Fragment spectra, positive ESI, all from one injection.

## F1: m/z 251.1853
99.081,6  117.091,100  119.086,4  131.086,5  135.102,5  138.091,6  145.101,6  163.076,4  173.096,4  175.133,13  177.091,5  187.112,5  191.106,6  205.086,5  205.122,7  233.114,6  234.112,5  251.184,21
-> Ion C12H27O5+, likely [M+H]+ of C12H26O5; structure open. Likely class: Organooxygen compounds. Confidence 0.99. Retention time: 4.7 min.
Annotated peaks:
- 99.081 C6H11O+
- 117.091 C6H13O2+
- 119.086 C9H11+
- 131.086 C10H11+
- 135.102 C6H15O3+
- 175.133 C9H19O3+
- 251.184 C12H27O5+ precursor

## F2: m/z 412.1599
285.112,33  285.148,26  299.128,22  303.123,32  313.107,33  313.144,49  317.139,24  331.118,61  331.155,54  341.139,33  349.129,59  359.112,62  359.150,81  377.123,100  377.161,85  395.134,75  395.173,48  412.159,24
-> Ion C19H26NO9+, likely [M+NH4]+ of C19H22O9; structure open. Confidence 0.91. Retention time: 4.4 min.
Annotated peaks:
- 285.112 C17H17O4+
- 285.148 C18H21O3+
- 299.128 C18H19O4+
- 303.123 C17H19O5+
- 313.107 C18H17O5+
- 317.139 C18H21O5+
- 331.118 C18H19O6+
- 349.129 C18H21O7+
- 359.112 C19H19O7+
- 377.123 C19H21O8+
- 395.134 C19H23O9+
- 412.159 C19H26NO9+ precursor

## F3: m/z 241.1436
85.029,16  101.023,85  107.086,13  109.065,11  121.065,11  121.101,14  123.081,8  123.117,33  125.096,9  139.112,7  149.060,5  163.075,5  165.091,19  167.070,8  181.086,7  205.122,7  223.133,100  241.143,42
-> Ion C13H21O4+, likely [M+H]+ of C13H20O4; structure open. Confidence 0.95. Retention time: 4.5 min.
Annotated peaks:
- 85.029 C4H5O2+
- 101.023 C4H5O3+
- 107.086 C8H11+
- 109.065 C7H9O+
- 121.065 C8H9O+
- 121.101 C9H13+
- 123.081 C8H11O+
- 123.117 C9H15+
- 125.096 C8H13O+
- 139.112 C9H15O+
- 163.075 C10H11O2+
- 165.091 C10H13O2+
- 167.070 C9H11O3+
- 181.086 C10H13O3+
- 205.122 C13H17O2+
- 223.133 C13H19O3+
- 241.143 C13H21O4+ precursor

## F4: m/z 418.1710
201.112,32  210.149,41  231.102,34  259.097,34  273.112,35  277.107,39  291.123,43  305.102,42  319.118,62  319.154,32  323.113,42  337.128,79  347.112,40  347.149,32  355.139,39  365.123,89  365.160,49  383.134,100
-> Ion formula C18H28NO10+; adduct and structure open. Confidence 0.99. Retention time: 4.5 min.
Annotated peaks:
- 201.112 C10H17O4+
- 210.149 C12H20NO2+
- 259.097 C15H15O4+
- 273.112 C16H17O4+
- 277.107 C15H17O5+
- 291.123 C16H19O5+
- 305.102 C16H17O6+
- 319.118 C17H19O6+
- 323.113 C16H19O7+
- 337.128 C17H21O7+
- 347.112 C18H19O7+
- 355.139 C17H23O8+
- 365.123 C18H21O8+
- 383.134 C18H23O9+

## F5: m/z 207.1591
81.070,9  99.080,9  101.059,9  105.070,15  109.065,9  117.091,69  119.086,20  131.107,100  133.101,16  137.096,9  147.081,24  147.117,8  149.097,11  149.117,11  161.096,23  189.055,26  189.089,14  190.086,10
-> Ion C10H23O4+, likely [M+H]+ of C10H22O4; structure open. Confidence 0.97. Retention time: 4.5 min.
Annotated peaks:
- 81.070 C6H9+
- 99.080 C6H11O+
- 101.059 C5H9O2+
- 105.070 C8H9+
- 109.065 C7H9O+
- 117.091 C6H13O2+
- 119.086 C9H11+
- 131.107 C7H15O2+
- 137.096 C9H13O+
- 149.117 C7H17O3+

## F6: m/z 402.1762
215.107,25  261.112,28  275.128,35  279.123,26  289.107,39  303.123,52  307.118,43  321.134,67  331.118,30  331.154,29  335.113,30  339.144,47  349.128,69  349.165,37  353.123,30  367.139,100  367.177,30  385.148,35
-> Ion C18H28NO9+, likely [M+NH4]+ of C18H24O9; structure open. Confidence 0.98. Retention time: 4.9 min.
Annotated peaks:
- 215.107 C14H15O2+
- 261.112 C15H17O4+
- 275.128 C16H19O4+
- 279.123 C15H19O5+
- 289.107 C16H17O5+
- 303.123 C17H19O5+
- 307.118 C16H19O6+
- 321.134 C17H21O6+
- 331.118 C18H19O6+
- 335.113 C17H19O7+
- 339.144 C17H23O7+
- 349.128 C18H21O7+
- 353.123 C17H21O8+
- 367.139 C18H23O8+

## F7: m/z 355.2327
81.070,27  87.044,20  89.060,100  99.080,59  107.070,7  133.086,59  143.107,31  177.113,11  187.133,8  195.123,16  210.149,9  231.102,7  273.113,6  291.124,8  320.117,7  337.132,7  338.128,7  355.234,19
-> Ion C16H35O8+, likely [M+H]+ of C16H34O8; structure open. Confidence 0.98. Retention time: 4.5 min.
Annotated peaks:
- 81.070 C6H9+
- 87.044 C4H7O2+
- 89.060 C4H9O2+
- 99.080 C6H11O+
- 107.070 C4H11O3+
- 133.086 C6H13O3+
- 143.107 C8H15O2+
- 177.113 C8H17O4+
- 187.133 C10H19O3+
- 195.123 C8H19O5+
- 355.234 C16H35O8+ precursor

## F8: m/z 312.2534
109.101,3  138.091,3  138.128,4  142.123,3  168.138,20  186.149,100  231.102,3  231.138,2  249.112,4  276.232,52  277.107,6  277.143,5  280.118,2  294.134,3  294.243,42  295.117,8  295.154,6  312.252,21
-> Ion C18H34NO3+, likely [M+H]+ of C18H33NO3; structure open. Confidence 0.77. Retention time: 4.9 min.
Annotated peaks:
- 138.128 C9H16N+
- 168.138 C10H18NO+
- 186.149 C10H20NO2+
- 276.232 C18H30NO+
- 294.243 C18H32NO2+
- 312.252 C18H34NO3+ precursor

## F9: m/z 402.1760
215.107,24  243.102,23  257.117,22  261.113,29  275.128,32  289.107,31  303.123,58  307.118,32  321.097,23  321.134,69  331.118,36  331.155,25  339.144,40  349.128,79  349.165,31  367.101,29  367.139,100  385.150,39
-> Ion C18H28NO9+, likely [M+NH4]+ of C18H24O9; structure open. Confidence 0.98. Retention time: 4.5 min.
Annotated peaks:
- 215.107 C14H15O2+
- 243.102 C15H15O3+
- 257.117 C16H17O3+
- 261.113 C15H17O4+
- 275.128 C16H19O4+
- 289.107 C16H17O5+
- 303.123 C17H19O5+
- 307.118 C16H19O6+
- 321.097 C16H17O7+
- 321.134 C17H21O6+
- 331.118 C18H19O6+
- 339.144 C17H23O7+
- 349.128 C18H21O7+
- 367.139 C18H23O8+
- 385.150 C18H25O9+

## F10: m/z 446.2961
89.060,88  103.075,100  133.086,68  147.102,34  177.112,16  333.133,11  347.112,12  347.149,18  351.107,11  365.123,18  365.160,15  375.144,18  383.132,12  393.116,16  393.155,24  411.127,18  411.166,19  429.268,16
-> Ion C19H44NO10+, likely [M+NH4]+ of C19H40O10; structure open. Confidence 0.99. Retention time: 4.5 min.
Annotated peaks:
- 89.060 C4H9O2+
- 103.075 C5H11O2+
- 133.086 C6H13O3+
- 147.102 C7H15O3+
- 177.112 C8H17O4+
Possible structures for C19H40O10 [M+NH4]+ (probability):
- nonaethylene glycol monomethyl ether, COCCOCCOCCOCCOCCOCCOCCOCCOCCO, p=25%
- not listed, p=75%

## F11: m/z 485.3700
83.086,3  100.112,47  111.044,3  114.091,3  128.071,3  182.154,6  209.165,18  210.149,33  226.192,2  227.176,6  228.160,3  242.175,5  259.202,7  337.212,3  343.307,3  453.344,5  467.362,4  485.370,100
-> Ion C25H49N4O5+, likely [M+H]+ of C25H48N4O5; structure open. Confidence 0.99. Retention time: 4.4 min.
Annotated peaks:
- 83.086 C6H11+
- 100.112 C6H14N+
- 111.044 C6H7O2+
- 114.091 C6H12NO+
- 128.071 C6H10NO2+
- 182.154 C11H20NO+
- 209.165 C12H21N2O+
- 210.149 C12H20NO2+
- 226.192 C12H24N3O+
- 227.176 C12H23N2O2+
- 228.160 C12H22NO3+
- 242.175 C13H24NO3+
- 259.202 C13H27N2O3+
- 343.307 C18H39N4O2+
- 453.344 C24H45N4O4+
- 485.370 C25H49N4O5+ precursor

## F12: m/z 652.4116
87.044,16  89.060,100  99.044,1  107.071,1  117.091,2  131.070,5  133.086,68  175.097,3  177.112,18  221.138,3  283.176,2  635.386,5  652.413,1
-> Tentative: HO-PEG14-OH (C28H58O15, [M+NH4]+), OCCOCCOCCOCCOCCOCCOCCOCCOCCOCCOCCOCCOCCOCCO, or a close isomer. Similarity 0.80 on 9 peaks. Retention time: 4.7 min.
Annotated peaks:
- 87.044 C4H7O2+
- 89.060 C4H9O2+
- 117.091 C6H13O2+
- 131.070 C6H11O3+
- 133.086 C6H13O3+
- 175.097 C8H15O4+
- 177.112 C8H17O4+
- 221.138 C10H21O5+
- 635.386 C28H59O15+
- 652.413 C28H62NO15+ precursor

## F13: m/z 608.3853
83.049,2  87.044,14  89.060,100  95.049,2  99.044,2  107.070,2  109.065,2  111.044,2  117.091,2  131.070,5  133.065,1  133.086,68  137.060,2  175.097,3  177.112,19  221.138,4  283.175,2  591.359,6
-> Level 3: C26H54O14 | [M+NH4]+ | HO-PEG13-OH or isomer | O(CCOCCOCCOCCO)CCOCCOCCOCCOCCOCCOCCOCCOCCO. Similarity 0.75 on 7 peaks. Retention time: 4.7 min.
Annotated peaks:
- 87.044 C4H7O2+
- 89.060 C4H9O2+
- 117.091 C6H13O2+
- 133.086 C6H13O3+
- 177.112 C8H17O4+
- 221.138 C10H21O5+

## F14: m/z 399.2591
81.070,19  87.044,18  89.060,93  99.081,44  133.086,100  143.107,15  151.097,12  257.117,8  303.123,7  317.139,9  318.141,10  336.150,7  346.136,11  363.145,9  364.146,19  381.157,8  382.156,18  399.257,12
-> Ion C18H39O9+, likely [M+H]+ of C18H38O9; structure open. Confidence 0.90. Retention time: 4.8 min.
Annotated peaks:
- 81.070 C6H9+
- 87.044 C4H7O2+
- 89.060 C4H9O2+
- 99.081 C6H11O+
- 133.086 C6H13O3+
- 143.107 C8H15O2+
- 151.097 C6H15O4+
- 399.257 C18H39O9+ precursor

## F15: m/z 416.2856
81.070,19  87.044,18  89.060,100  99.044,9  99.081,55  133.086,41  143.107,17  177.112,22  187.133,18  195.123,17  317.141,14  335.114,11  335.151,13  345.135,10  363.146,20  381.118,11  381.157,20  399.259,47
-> Ion C18H42NO9+, likely [M+NH4]+ of C18H38O9; structure open. Confidence 0.99. Retention time: 4.7 min.
Annotated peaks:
- 81.070 C6H9+
- 87.044 C4H7O2+
- 89.060 C4H9O2+
- 99.044 C5H7O2+
- 99.081 C6H11O+
- 133.086 C6H13O3+
- 143.107 C8H15O2+
- 177.112 C8H17O4+
- 187.133 C10H19O3+
- 195.123 C8H19O5+
- 399.259 C18H39O9+

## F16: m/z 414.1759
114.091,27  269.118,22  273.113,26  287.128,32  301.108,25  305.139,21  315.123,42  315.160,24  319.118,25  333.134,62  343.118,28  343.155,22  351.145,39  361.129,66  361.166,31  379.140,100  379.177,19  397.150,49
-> Ion formula C19H28NO9+; adduct and structure open. Confidence 1.00. Retention time: 4.5 min.
Annotated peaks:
- 269.118 C17H17O3+
- 273.113 C16H17O4+
- 287.128 C17H19O4+
- 301.108 C17H17O5+
- 305.139 C17H21O5+
- 315.123 C18H19O5+
- 319.118 C17H19O6+
- 333.134 C18H21O6+
- 343.118 C19H19O6+
- 351.145 C18H23O7+
- 361.129 C19H21O7+
- 379.140 C19H23O8+
- 397.150 C19H25O9+

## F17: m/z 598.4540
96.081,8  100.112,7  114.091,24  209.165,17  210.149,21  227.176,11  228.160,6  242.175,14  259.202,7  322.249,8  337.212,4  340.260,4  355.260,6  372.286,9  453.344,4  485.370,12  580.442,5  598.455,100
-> Ion C31H60N5O6+, likely [M+H]+ of C31H59N5O6; structure open. Confidence 0.97. Retention time: 4.9 min.
Annotated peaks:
- 96.081 C6H10N+
- 100.112 C6H14N+
- 114.091 C6H12NO+
- 209.165 C12H21N2O+
- 210.149 C12H20NO2+
- 227.176 C12H23N2O2+
- 228.160 C12H22NO3+
- 242.175 C13H24NO3+
- 259.202 C13H27N2O3+
- 322.249 C18H32N3O2+
- 337.212 C18H29N2O4+
- 340.260 C18H34N3O3+
- 355.260 C19H35N2O4+
- 372.286 C19H38N3O4+
- 453.344 C24H45N4O4+
- 485.370 C25H49N4O5+
- 580.442 C31H58N5O5+
- 598.455 C31H60N5O6+ precursor
Possible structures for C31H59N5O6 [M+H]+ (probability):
- COC(=O)CCCCCNC(=O)CCCCCNC(=O)CCCCCNC(=O)CCCCCNC(=O)CCCCCN (in silico), p=18%
- not listed, p=82%

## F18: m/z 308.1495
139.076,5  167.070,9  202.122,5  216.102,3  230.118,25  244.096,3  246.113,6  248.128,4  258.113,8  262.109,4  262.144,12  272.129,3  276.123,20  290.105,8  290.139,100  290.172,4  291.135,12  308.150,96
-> Ion C16H22NO5+, likely [M+H]+ of C16H21NO5; structure open. Confidence 0.95. Retention time: 4.3 min.
Annotated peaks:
- 139.076 C8H11O2+
- 167.070 C9H11O3+
- 202.122 C13H16NO+
- 230.118 C14H16NO2+
- 246.113 C14H16NO3+
- 248.128 C14H18NO3+
- 258.113 C15H16NO3+
- 262.144 C15H20NO3+
- 276.123 C15H18NO4+
- 290.139 C16H20NO4+
- 308.150 C16H22NO5+ precursor

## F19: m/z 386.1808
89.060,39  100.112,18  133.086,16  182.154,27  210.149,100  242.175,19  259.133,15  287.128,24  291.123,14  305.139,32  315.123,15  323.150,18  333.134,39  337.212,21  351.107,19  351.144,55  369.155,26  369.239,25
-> Ion formula C18H28NO8+; adduct and structure open. Confidence 1.00. Retention time: 4.7 min.
Annotated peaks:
- 89.060 C4H9O2+
- 133.086 C6H13O3+
- 182.154 C11H20NO+
- 210.149 C12H20NO2+
- 242.175 C13H24NO3+
- 259.133 C16H19O3+
- 287.128 C17H19O4+
- 291.123 C16H19O5+
- 305.139 C17H21O5+
- 315.123 C18H19O5+
- 323.150 C17H23O6+
- 333.134 C18H21O6+
- 351.144 C18H23O7+
- 369.155 C18H25O8+

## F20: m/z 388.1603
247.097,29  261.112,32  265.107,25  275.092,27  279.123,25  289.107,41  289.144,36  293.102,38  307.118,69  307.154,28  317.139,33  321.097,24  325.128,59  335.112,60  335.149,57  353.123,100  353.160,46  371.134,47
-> Ion C17H26NO9+, likely [M+NH4]+ of C17H22O9; structure open. Confidence 0.97. Retention time: 4.5 min.
Annotated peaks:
- 247.097 C14H15O4+
- 261.112 C15H17O4+
- 265.107 C14H17O5+
- 275.092 C15H15O5+
- 279.123 C15H19O5+
- 289.107 C16H17O5+
- 293.102 C15H17O6+
- 307.118 C16H19O6+
- 321.097 C16H17O7+
- 325.128 C16H21O7+
- 335.112 C17H19O7+
- 353.123 C17H21O8+
- 371.134 C17H23O9+

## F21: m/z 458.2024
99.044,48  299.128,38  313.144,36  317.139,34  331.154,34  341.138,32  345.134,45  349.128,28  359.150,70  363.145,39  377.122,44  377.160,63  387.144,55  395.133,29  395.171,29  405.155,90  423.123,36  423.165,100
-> Ion C21H32NO10+, likely [M+NH4]+ of C21H28O10; structure open. Confidence 0.95. Retention time: 4.9 min.
Annotated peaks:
- 99.044 C5H7O2+
- 299.128 C18H19O4+
- 313.144 C19H21O4+
- 317.139 C18H21O5+
- 331.154 C19H23O5+
- 341.138 C20H21O5+
- 345.134 C19H21O6+
- 349.128 C18H21O7+
- 359.150 C20H23O6+
- 363.145 C19H23O7+
- 377.122 C19H21O8+
- 377.160 C20H25O7+
- 387.144 C21H23O7+
- 395.133 C19H23O9+
- 395.171 C20H27O8+
- 405.155 C21H25O8+
- 423.165 C21H27O9+

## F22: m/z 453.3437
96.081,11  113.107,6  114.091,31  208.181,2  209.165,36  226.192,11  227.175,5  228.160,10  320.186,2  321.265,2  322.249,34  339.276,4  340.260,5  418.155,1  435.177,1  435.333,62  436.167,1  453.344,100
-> Ion formula C24H45N4O4+; adduct and structure open. Confidence 0.99. Retention time: 4.4 min.
Annotated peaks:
- 96.081 C6H10N+
- 113.107 C6H13N2+
- 114.091 C6H12NO+
- 209.165 C12H21N2O+
- 226.192 C12H24N3O+
- 227.175 C12H23N2O2+
- 228.160 C12H22NO3+
- 322.249 C18H32N3O2+
- 339.276 C18H35N4O2+
- 340.260 C18H34N3O3+
- 435.333 C24H43N4O3+
- 453.344 C24H45N4O4+ precursor

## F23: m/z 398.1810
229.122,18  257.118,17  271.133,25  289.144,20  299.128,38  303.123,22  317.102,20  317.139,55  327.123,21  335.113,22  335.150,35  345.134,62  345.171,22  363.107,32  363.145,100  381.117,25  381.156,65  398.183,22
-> Ion C19H28NO8+, likely [M+NH4]+ of C19H24O8; structure open. Confidence 0.98. Retention time: 4.5 min.
Annotated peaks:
- 229.122 C15H17O2+
- 257.118 C16H17O3+
- 271.133 C17H19O3+
- 289.144 C17H21O4+
- 299.128 C18H19O4+
- 303.123 C17H19O5+
- 317.102 C17H17O6+
- 317.139 C18H21O5+
- 327.123 C19H19O5+
- 335.113 C17H19O7+
- 335.150 C18H23O6+
- 345.134 C19H21O6+
- 363.145 C19H23O7+
- 398.183 C19H28NO8+ precursor

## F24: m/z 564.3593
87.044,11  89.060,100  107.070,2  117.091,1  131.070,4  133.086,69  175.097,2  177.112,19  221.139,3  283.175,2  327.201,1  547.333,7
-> [M+NH4]+, C24H50O13, C(COCCOCCOCCO)OCCOCCOCCOCCOCCOCCOCCOCCO, dodecaethylene glycol [level 2]. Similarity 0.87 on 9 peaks. Retention time: 4.4 min.
Annotated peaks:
- 87.044 C4H7O2+
- 89.060 C4H9O2+ (piece *CCOCCO)
- 117.091 C6H13O2+
- 131.070 C6H11O3+
- 133.086 C6H13O3+ (piece *CCOCCOCCO)
- 175.097 C8H15O4+
- 177.112 C8H17O4+ (piece *CCOCCOCCOCCO)
- 221.139 C10H21O5+ (piece *CCOCCOCCOCCOCCO)
- 547.333 C24H51O13+

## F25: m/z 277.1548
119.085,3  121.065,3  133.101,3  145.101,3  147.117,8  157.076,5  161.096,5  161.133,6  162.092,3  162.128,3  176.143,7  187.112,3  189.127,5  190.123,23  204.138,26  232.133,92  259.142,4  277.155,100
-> Ion C15H21N2O3+, likely [M+H]+ of C15H20N2O3; structure open. Confidence 0.89. Retention time: 4.4 min.
Annotated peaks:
- 147.117 C11H15+
- 157.076 C10H9N2+
- 161.096 C11H13O+
- 161.133 C12H17+
- 176.143 C12H18N+
- 189.127 C13H17O+
- 190.123 C12H16NO+
- 204.138 C13H18NO+
- 232.133 C14H18NO2+
- 277.155 C15H21N2O3+ precursor

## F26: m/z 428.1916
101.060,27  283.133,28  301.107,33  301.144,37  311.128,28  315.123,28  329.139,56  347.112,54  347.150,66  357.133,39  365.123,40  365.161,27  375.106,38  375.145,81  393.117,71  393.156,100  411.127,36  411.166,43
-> Ion C20H30NO9+, likely [M+NH4]+ of C20H26O9; structure open. Confidence 0.97. Retention time: 4.4 min.
Annotated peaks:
- 101.060 C5H9O2+
- 283.133 C18H19O3+
- 301.107 C17H17O5+
- 301.144 C18H21O4+
- 311.128 C19H19O4+
- 315.123 C18H19O5+
- 329.139 C19H21O5+
- 347.112 C18H19O7+
- 347.150 C19H23O6+
- 357.133 C20H21O6+
- 365.123 C18H21O8+
- 365.161 C19H25O7+
- 375.145 C20H23O7+
- 393.156 C20H25O8+
- 411.166 C20H27O9+

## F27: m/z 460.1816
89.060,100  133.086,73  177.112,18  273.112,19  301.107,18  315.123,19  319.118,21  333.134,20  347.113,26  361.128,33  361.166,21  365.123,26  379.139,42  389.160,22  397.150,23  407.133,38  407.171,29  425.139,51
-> Ion C20H30NO11+, likely [M+NH4]+ of C20H26O11; structure open. Confidence 0.95. Retention time: 4.8 min.
Annotated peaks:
- 89.060 C4H9O2+
- 133.086 C6H13O3+
- 177.112 C8H17O4+
- 301.107 C17H17O5+
- 315.123 C18H19O5+
- 319.118 C17H19O6+
- 333.134 C18H21O6+
- 347.113 C18H19O7+
- 361.128 C19H21O7+
- 365.123 C18H21O8+
- 379.139 C19H23O8+
- 397.150 C19H25O9+
- 407.133 C20H23O9+

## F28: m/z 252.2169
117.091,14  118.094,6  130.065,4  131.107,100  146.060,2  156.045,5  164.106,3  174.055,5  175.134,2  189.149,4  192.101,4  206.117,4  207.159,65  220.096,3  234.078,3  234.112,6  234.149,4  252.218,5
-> Ion C12H30NO4+, likely [M+NH4]+ of C12H26O4; structure open. Confidence 0.91. Retention time: 4.7 min.
Annotated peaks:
- 117.091 C6H13O2+
- 131.107 C7H15O2+
- 207.159 C10H23O4+
- 252.218 C12H30NO4+ precursor

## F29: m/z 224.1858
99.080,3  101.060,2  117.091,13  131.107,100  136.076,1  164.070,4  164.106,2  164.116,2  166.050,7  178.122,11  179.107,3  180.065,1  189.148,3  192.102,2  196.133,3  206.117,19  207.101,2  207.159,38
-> Ion C10H26NO4+, likely [M+NH4]+ of C10H22O4; structure open. Confidence 0.98. Retention time: 4.9 min.
Annotated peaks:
- 117.091 C6H13O2+
- 131.107 C7H15O2+
- 207.159 C10H23O4+
Possible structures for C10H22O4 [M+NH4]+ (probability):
- COCC(C)OCC(C)OCC(C)O, p=20%
- 1-[1-(2-methoxypropoxy)propan-2-yloxy]propan-2-ol, COC(C)COCC(C)OCC(C)O, p=5%
- 3-[3-(3-methoxypropoxy)propoxy]propan-1-ol, COCCCOCCCOCCCO, p=4%
- 1-[2-(2-methoxypropoxy)propoxy]propan-2-ol, COC(C)COC(C)COCC(C)O, p=4%
- not listed, p=67%

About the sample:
Source given for the study: environmental samples
Acquired on: Q Exactive
Study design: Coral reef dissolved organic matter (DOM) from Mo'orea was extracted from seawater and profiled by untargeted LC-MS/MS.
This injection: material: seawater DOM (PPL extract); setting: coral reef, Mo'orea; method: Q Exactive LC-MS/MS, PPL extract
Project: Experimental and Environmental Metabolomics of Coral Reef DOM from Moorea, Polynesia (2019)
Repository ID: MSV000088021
